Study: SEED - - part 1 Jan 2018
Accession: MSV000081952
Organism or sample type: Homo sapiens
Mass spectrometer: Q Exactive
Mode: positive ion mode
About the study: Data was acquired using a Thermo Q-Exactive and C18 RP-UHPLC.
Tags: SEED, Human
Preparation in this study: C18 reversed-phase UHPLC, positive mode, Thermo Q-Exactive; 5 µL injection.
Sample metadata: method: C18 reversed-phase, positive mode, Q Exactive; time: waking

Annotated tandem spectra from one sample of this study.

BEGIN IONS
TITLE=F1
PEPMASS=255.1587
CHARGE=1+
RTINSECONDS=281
255.1588 7 C14H23O4+ precursor
196.1413 6
195.1379 100 C12H19O2+
167.1430 9 C11H19O+
151.1481 13 C11H19+
149.1325 11 C11H17+
139.0753 14 C8H11O2+
137.0961 6 C9H13O+
109.1012 18 C8H13+
57.0703 8 C4H9+
END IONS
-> Composition C14H23O4+; not identified further.

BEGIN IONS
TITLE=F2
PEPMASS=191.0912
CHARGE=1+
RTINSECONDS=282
167.9770 26
155.0705 27 C8H11O3+
140.0295 31
127.0751 27 C7H11O2+
109.0283 54 C6H5O2+
99.0440 100 C5H7O2+
95.0491 79 C6H7O+
85.0284 81 C4H5O2+
81.0337 32 C5H5O+
75.0442 46 C3H7O2+
END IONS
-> Composition C8H15O5+; not identified further.
Structure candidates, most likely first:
0.06 COCC1OC(O)C(OC)C(O)C1O as [M+H-H2O]+
0.03 2,4-dimethoxy-6,8-dioxabicyclo[3.2.1]octan-3-ol, COC1C2COC(O2)C(OC)C1O as [M+H]+
0.03 3,6-di-O-methyl-glucose, COCC1OC(O)C(O)C(OC)C1O as [M+H-H2O]+
0.88 none of these

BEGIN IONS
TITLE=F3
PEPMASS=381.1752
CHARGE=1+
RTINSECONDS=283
155.0702 100 C8H11O3+
141.0545 14 C7H9O3+
127.0753 11 C7H11O2+
125.0596 14 C7H9O2+
109.0283 9 C6H5O2+
99.0440 33 C5H7O2+
95.0491 24 C6H7O+
85.0284 14 C4H5O2+
81.0336 7 C5H5O+
75.0443 9 C3H7O2+
END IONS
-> Composition C16H29O10+; not identified further.
Structure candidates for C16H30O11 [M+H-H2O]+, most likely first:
0.30 COCC1OC(OC2C(COC)OC(O)C(OC)C2O)C(OC)C(O)C1O
0.12 COCC1OC(OC2C(COC)OC(O)C(O)C2OC)C(O)C(OC)C1O
0.58 none of these

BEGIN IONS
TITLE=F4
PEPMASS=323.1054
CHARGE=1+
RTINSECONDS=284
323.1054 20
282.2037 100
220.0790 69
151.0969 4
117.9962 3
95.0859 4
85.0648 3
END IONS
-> Unassigned.

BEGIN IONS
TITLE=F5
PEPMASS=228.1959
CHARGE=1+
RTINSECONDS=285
193.1583 21 C13H21O+
175.1482 60 C13H19+
163.9402 22
109.1011 60 C8H13+
109.0281 37
97.1010 28 C7H13+
95.0854 100 C7H11+
83.0856 38 C6H11+
81.0700 36 C6H9+
69.0702 24 C5H9+
END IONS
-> Composition C13H26NO2+; not identified further. Class: Fatty Acyls.

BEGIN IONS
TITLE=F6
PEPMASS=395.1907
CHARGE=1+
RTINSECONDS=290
173.0808 10 C8H13O4+
155.0703 100 C8H11O3+
141.0544 6 C7H9O3+
127.0753 9 C7H11O2+
125.0597 14 C7H9O2+
113.0598 5 C6H9O2+
99.0441 33 C5H7O2+
95.0491 24 C6H7O+
81.0336 6 C5H5O+
75.0442 8 C3H7O2+
END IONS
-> C17H31O10+; most likely C17H30O10 as [M+H]+. No structure assigned.
Structure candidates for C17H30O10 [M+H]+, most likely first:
0.10 COCC1OC(OC2C3COC(O3)C(OC)C2OC)C(OC)C(OC)C1O (in silico)
0.03 COCC1OC(OC2C3COC(O3)C(O)C2OC)C(OC)C(OC)C1OC (in silico)
0.03 COCC1OC(OC2C=C(OC)C(O)OC2CO)C(OC)C(OC)C1OC
0.03 COCC1OC(OC2C3COC(O3)C(OC)C2OC)C(O)C(OC)C1OC (in silico)
0.81 none of these

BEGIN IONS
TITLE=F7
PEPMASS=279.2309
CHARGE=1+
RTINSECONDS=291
279.2302 24 C18H31O2+ precursor
121.1010 20 C9H13+
109.1012 53 C8H13+
103.0753 30 C5H11O2+
95.0855 100 C7H11+
87.0442 25 C4H7O2+
81.0701 83 C6H9+
69.0702 18 C5H9+
67.0546 56 C5H7+
59.0496 23 C3H7O+
END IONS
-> Composition C18H31O2+; not identified further. Class: Fatty Acyls.

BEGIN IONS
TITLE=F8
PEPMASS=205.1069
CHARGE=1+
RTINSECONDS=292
155.0702 62 C8H11O3+
131.9744 20
127.0753 29 C7H11O2+
125.0596 39 C7H9O2+
113.9636 37
99.0440 96 C5H7O2+
95.0491 100 C6H7O+
81.0336 15 C5H5O+
75.0443 24 C3H7O2+
71.0495 23 C4H7O+
END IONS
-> Composition C9H17O5+; not identified further.

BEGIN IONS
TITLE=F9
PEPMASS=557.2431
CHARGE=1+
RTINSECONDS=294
173.0805 11 C8H13O4+
159.0653 10 C7H11O4+
155.0702 100 C8H11O3+
141.0545 19 C7H9O3+
127.0750 9 C7H11O2+
125.0596 12 C7H9O2+
109.0284 12 C6H5O2+
99.0440 28 C5H7O2+
95.0491 23 C6H7O+
85.0285 12 C4H5O2+
END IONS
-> Composition C23H41O15+; not identified further.

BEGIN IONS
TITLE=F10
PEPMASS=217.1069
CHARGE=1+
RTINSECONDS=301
217.1066 9 C10H17O5+ precursor
176.9719 11
141.0546 40 C7H9O3+
113.0598 23 C6H9O2+
111.0441 9 C6H7O2+
109.0285 24 C6H5O2+
97.0282 7 C5H5O2+
81.0336 25 C5H5O+
71.0496 7 C4H7O+
59.0496 100 C3H7O+
END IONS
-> Composition C10H17O5+; not identified further.

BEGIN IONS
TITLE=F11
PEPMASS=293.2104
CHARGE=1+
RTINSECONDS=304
293.2104 100 C18H29O3+ precursor
275.1994 36 C18H27O2+
179.1432 23 C12H19O+
135.1166 20 C10H15+
133.1011 23 C10H13+
105.0697 21 C8H9+
95.0855 21 C7H11+
81.0699 36 C6H9+
81.0335 25 C5H5O+
69.0701 39 C5H9+
END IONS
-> Composition C18H29O3+; not identified further. Class: Fatty Acyls.

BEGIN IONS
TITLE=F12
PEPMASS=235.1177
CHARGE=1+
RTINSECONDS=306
155.0702 37 C8H11O3+
141.0544 22 C7H9O3+
119.0704 19 C5H11O3+
99.0441 42 C5H7O2+
97.0284 23 C5H5O2+
87.0443 47 C4H7O2+
85.0284 21 C4H5O2+
81.0336 18 C5H5O+
75.0442 12 C3H7O2+
59.0496 100 C3H7O+
END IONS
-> Composition C10H19O6+; not identified further.

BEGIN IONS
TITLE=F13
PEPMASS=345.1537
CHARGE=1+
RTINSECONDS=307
155.0704 84 C8H11O3+
141.0544 100 C7H9O3+
139.0390 24 C7H7O3+
127.0754 28 C7H11O2+
125.0595 29 C7H9O2+
113.0595 42 C6H9O2+
109.0282 45 C6H5O2+
99.0440 42 C5H7O2+
95.0491 49 C6H7O+
75.0443 23 C3H7O2+
END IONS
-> Composition C16H25O8+; not identified further.

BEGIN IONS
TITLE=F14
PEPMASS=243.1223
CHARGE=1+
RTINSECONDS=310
243.1225 100 C12H19O5+ precursor
185.0808 27 C9H13O4+
141.0546 22 C7H9O3+
127.0388 4 C6H7O3+
125.0596 9 C7H9O2+
109.0284 30 C6H5O2+
103.0752 25 C5H11O2+
95.0854 3
81.0335 11 C5H5O+
59.0496 90 C3H7O+
END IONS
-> Composition C12H19O5+; not identified further.

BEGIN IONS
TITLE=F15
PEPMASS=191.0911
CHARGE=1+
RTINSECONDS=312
155.0702 28 C8H11O3+
125.0598 26 C7H9O2+
109.0284 51 C6H5O2+
99.0440 100 C5H7O2+
95.0491 88 C6H7O+
87.0440 23 C4H7O2+
85.0285 97 C4H5O2+
81.0336 30 C5H5O+
75.0443 56 C3H7O2+
71.0494 43 C4H7O+
END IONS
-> Composition C8H15O5+; not identified further.
Structure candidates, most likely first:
0.10 2,3-dimethoxy-6,8-dioxabicyclo[3.2.1]octan-4-ol, COC1C2COC(O2)C(O)C1OC as [M+H]+
0.09 COCC1OC(O)C(OC)C(O)C1O as [M+H-H2O]+
0.81 none of these

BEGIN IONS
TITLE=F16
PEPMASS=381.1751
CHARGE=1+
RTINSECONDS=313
155.0703 100 C8H11O3+
141.0546 15 C7H9O3+
127.0753 10 C7H11O2+
127.0390 7 C6H7O3+
125.0597 17 C7H9O2+
109.0284 10 C6H5O2+
99.0440 35 C5H7O2+
95.0491 27 C6H7O+
85.0285 14 C4H5O2+
75.0443 11 C3H7O2+
END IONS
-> Composition C16H29O10+; not identified further.
Structure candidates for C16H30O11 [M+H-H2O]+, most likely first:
0.30 COCC1OC(OC2C(COC)OC(O)C(OC)C2O)C(OC)C(O)C1O
0.12 COCC1OC(OC2C(COC)OC(O)C(O)C2OC)C(O)C(OC)C1O
0.58 none of these

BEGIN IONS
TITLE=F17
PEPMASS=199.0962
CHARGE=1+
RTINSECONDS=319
199.0964 93 C10H15O4+ precursor
146.9613 7
141.0546 66 C7H9O3+
140.0467 12 C7H8O3+•
128.9507 8
113.0597 7 C6H9O2+
109.0284 22 C6H5O2+
95.0491 11 C6H7O+
81.0336 14 C5H5O+
59.0496 100 C3H7O+
END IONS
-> Composition C10H15O4+; not identified further.

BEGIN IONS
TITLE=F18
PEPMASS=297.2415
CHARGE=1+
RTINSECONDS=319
279.2313 100 C18H31O2+
261.2208 36 C18H29O+
135.1167 22 C10H15+
123.1166 22 C9H15+
121.1013 29 C9H13+
109.1012 35 C8H13+
95.0855 55 C7H11+
93.0699 20 C7H9+
81.0700 55 C6H9+
67.0546 28 C5H7+
END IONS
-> Composition C18H33O3+; not identified further.

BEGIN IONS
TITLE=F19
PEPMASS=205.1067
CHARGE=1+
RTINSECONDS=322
155.0703 68 C8H11O3+
131.9742 17
127.0753 30 C7H11O2+
125.0597 40 C7H9O2+
113.9637 27
99.0440 91 C5H7O2+
95.0491 100 C6H7O+
81.0336 15 C5H5O+
75.0443 17 C3H7O2+
71.0494 25 C4H7O+
END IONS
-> Composition C9H17O5+; not identified further.

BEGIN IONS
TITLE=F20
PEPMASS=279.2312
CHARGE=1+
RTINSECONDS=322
279.2311 63 C18H31O2+ precursor
147.1169 21 C11H15+
123.1169 25 C9H15+
109.1010 38 C8H13+
103.0753 30 C5H11O2+
95.0855 90 C7H11+
87.0441 30 C4H7O2+
81.0700 100 C6H9+
67.0546 47 C5H7+
59.0496 34 C3H7O+
END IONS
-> Composition C18H31O2+; not identified further. Class: Fatty Acyls. May be an in-source fragment of F18.

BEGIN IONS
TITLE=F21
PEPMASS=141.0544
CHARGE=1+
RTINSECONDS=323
141.0545 13 C7H9O3+ precursor
131.9742 4
116.9719 4
113.9636 8
113.0596 21 C6H9O2+
109.0284 100 C6H5O2+
85.0648 4 C5H9O+
81.0336 40 C5H5O+
71.0494 6 C4H7O+
53.0391 6 C4H5+
END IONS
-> Composition C7H9O3+; not identified further.

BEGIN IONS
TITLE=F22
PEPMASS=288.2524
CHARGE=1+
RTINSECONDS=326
288.2528 73 C16H34NO3+ precursor
242.2477 58 C15H32NO+
102.0549 100 C4H8NO2+
74.0603 40 C3H8NO+
74.0239 9 C2H4NO2+
71.0858 7 C5H11+
59.0496 7 C3H7O+
58.0655 95 C3H8N+
57.0703 7 C4H9+
56.0500 23 C3H6N+
END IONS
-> C16H34NO3+; most likely C16H33NO3 as [M+H]+. No structure assigned. Class: Carboxylic acids and derivatives.

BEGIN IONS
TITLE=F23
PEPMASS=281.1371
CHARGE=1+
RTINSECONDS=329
147.0653 8 C6H11O4+
135.0803 100 C9H11O+
129.0545 10 C6H9O3+
119.0856 6 C9H11+
111.0440 10 C6H7O2+
107.0855 53 C8H11+
85.0284 10 C4H5O2+
83.0492 11 C5H7O+
69.0338 35 C4H5O+
57.0339 10 C3H5O+
END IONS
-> Composition C15H21O5+; not identified further.
Structure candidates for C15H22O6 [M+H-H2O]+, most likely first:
0.09 Cc1ccc(C2OC(CO)C(O)C(C(O)CO)O2)cc1C
0.05 Cc1ccc(C2OCC(O)C(C(O)C(O)CO)O2)c(C)c1
0.86 none of these

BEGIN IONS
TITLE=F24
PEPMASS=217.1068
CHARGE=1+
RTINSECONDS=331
217.1049 10 C10H17O5+ precursor
176.9722 8
141.0544 46 C7H9O3+
113.0596 22 C6H9O2+
111.0445 8 C6H7O2+
109.0283 29 C6H5O2+
99.0439 8 C5H7O2+
97.0284 9 C5H5O2+
81.0336 25 C5H5O+
59.0496 100 C3H7O+
END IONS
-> Composition C10H17O5+; not identified further.

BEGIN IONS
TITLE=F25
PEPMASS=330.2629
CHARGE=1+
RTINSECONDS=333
277.2154 96 C18H29O2+
189.1120 65 C9H17O4+
173.1172 72 C9H17O3+
125.0959 53 C8H13O+
109.1011 82 C8H13+
95.0855 54 C7H11+
93.0698 65 C7H9+
81.0700 100 C6H9+
81.0336 52 C5H5O+
67.0545 88 C5H7+
END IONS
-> Composition C18H36NO4+; not identified further.

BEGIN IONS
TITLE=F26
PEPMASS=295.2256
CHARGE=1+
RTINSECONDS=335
295.2264 61 C18H31O3+ precursor
277.2150 100 C18H29O2+
121.1012 47 C9H13+
107.0856 51 C8H11+
95.0854 86 C7H11+
93.0697 79 C7H9+
81.0699 91 C6H9+
79.0543 51 C6H7+
71.0857 51 C5H11+
67.0545 54 C5H7+
END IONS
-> Composition C18H31O3+; not identified further.

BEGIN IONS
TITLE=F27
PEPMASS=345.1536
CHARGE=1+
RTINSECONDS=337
155.0700 85 C8H11O3+
141.0544 100 C7H9O3+
139.0387 22 C7H7O3+
125.0596 31 C7H9O2+
113.0596 46 C6H9O2+
111.0438 25 C6H7O2+
109.0283 54 C6H5O2+
99.0439 51 C5H7O2+
97.0648 22 C6H9O+
95.0490 61 C6H7O+
END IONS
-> Composition C16H25O8+; not identified further.

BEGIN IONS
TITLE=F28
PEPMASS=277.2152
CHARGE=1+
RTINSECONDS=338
277.2154 100 C18H29O2+ precursor
231.0895 47
213.0802 33
149.1324 33 C11H17+
107.0856 37 C8H11+
95.0855 31 C7H11+
93.0700 51 C7H9+
89.0598 37
81.0700 38 C6H9+
71.0858 37 C5H11+
END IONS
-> Composition C18H29O2+; not identified further. Co-elutes with F26, which gives this ion as a fragment: possibly formed in the source.

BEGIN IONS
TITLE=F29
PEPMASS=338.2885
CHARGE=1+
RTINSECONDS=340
321.2630 37 C17H37O5+
195.1224 52 C8H19O5+
171.1161 6
145.1013 7 C11H13+
133.0857 49
133.0648 40
89.0596 100
85.1013 39 C6H13+
71.0857 53 C5H11+
57.0703 24 C4H9+
END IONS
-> C17H40NO5+; most likely C17H36O5 as [M+NH4]+. No structure assigned. Class: Organooxygen compounds.
Structure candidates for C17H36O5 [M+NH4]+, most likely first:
0.29 2-[2-[2-(2-nonoxyethoxy)ethoxy]ethoxy]ethanol, CCCCCCCCCOCCOCCOCCOCCO
0.18 2-[2-[2-[2-(7-methyloctoxy)ethoxy]ethoxy]ethoxy]ethanol, CC(C)CCCCCCOCCOCCOCCOCCO
0.09 2-[2-[2-[2-(6-methyloctoxy)ethoxy]ethoxy]ethoxy]ethanol, CCC(C)CCCCCOCCOCCOCCOCCO
0.44 none of these

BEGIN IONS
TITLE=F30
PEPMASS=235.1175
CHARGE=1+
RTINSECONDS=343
211.9394 12
155.0701 34 C8H11O3+
141.0544 28 C7H9O3+
111.0440 12 C6H7O2+
99.0440 31 C5H7O2+
97.0283 14 C5H5O2+
87.0441 47 C4H7O2+
85.0285 29 C4H5O2+
81.0336 13 C5H5O+
59.0496 100 C3H7O+
END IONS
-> Composition C10H19O6+; not identified further.

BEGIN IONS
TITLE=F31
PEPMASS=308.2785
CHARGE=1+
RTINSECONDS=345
291.2531 17 C16H35O4+
151.0964 87 C6H15O4+
133.0860 18
91.9303 7
89.0597 53
85.1013 83 C6H13+
83.0855 6 C6H11+
81.0700 6 C6H9+
71.0857 100 C5H11+
57.0704 39 C4H9+
END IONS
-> C16H38NO4+; most likely C16H34O4 as [M+NH4]+. No structure assigned. Class: Organooxygen compounds.
Structure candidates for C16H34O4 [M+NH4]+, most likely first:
0.49 2-[2-(2-decoxyethoxy)ethoxy]ethanol, CCCCCCCCCCOCCOCCOCCO
0.14 2-[2-[2-(8-methylnonoxy)ethoxy]ethoxy]ethanol, CC(C)CCCCCCCOCCOCCOCCO
0.06 2-[2-[2-(3-methylnonoxy)ethoxy]ethoxy]ethanol, CCCCCCC(C)CCOCCOCCOCCO
0.04 2-[2-[2-(7-methylnonoxy)ethoxy]ethoxy]ethanol, CCC(C)CCCCCCOCCOCCOCCO
0.27 none of these

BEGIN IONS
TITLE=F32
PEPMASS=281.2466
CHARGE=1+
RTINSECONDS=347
245.2260 35 C18H29+
109.1012 44 C8H13+
97.1011 79 C7H13+
95.0854 76 C7H11+
83.0856 86 C6H11+
81.0700 74 C6H9+
71.0858 35 C5H11+
69.0701 100 C5H9+
57.0703 40 C4H9+
55.0547 40 C4H7+
END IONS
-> Composition C18H33O2+; not identified further. Class: Fatty Acyls.

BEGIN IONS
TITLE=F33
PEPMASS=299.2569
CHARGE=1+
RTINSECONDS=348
253.1955 59
109.0281 56
97.1011 95 C7H13+
95.0854 100 C7H11+
83.0856 93 C6H11+
81.0699 96 C6H9+
81.0335 55 C5H5O+
71.0858 75 C5H11+
69.0702 74 C5H9+
57.0703 76 C4H9+
END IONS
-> Composition C18H35O3+; not identified further. Class: Fatty Acyls.

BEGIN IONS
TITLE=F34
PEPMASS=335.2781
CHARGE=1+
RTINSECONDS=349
335.2788 10 C18H39O5+ precursor
195.1227 36 C8H19O5+
133.0858 33
128.9034 5
107.0694 6 C4H11O3+
89.0597 84
85.1013 62 C6H13+
83.0855 6 C6H11+
71.0857 100 C5H11+
57.0704 36 C4H9+
END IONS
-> Composition C18H39O5+; not identified further. Class: Organooxygen compounds.

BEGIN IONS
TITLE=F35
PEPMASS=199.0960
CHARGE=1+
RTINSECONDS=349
199.0963 97 C10H15O4+ precursor
146.9611 9
141.0544 67 C7H9O3+
140.0467 12 C7H8O3+•
128.9506 10
113.0596 9 C6H9O2+
109.0283 24 C6H5O2+
95.0490 12 C6H7O+
81.0335 15 C5H5O+
59.0495 100 C3H7O+
END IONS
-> Composition C10H15O4+; not identified further.

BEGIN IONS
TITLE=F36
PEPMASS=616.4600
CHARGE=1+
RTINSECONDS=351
177.1121 17 C8H17O4+
155.0701 45 C8H11O3+
133.0857 66 C6H13O3+
89.0596 100 C4H9O2+
87.0442 20 C4H7O2+
85.1013 43 C6H13+
83.0856 17 C6H11+
81.0336 7 C5H5O+
71.0859 39 C5H11+
57.0704 6 C4H9+
END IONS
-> C30H66NO11+; most likely C30H62O11 as [M+NH4]+. No structure assigned. Class: Organooxygen compounds.
Structure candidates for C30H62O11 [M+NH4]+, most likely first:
0.46 CCCCCCCCCCOCCOCCOCCOCCOCCOCCOCCOCCOCCOCCO
0.54 none of these

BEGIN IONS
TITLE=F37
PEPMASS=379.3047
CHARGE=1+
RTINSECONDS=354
379.3063 4 C20H43O6+ precursor
239.1488 16 C10H23O6+
195.1230 4 C8H19O5+
177.1123 9 C8H17O4+
133.0858 53 C6H13O3+
89.0597 100 C4H9O2+
85.1012 55 C6H13+
83.0857 9 C6H11+
71.0857 51 C5H11+
57.0703 39 C4H9+
END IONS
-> Composition C20H43O6+; not identified further. Class: Organooxygen compounds.

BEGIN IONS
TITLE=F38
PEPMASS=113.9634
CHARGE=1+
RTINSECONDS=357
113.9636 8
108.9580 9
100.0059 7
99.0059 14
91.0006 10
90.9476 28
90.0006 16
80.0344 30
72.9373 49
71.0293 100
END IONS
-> No annotation.
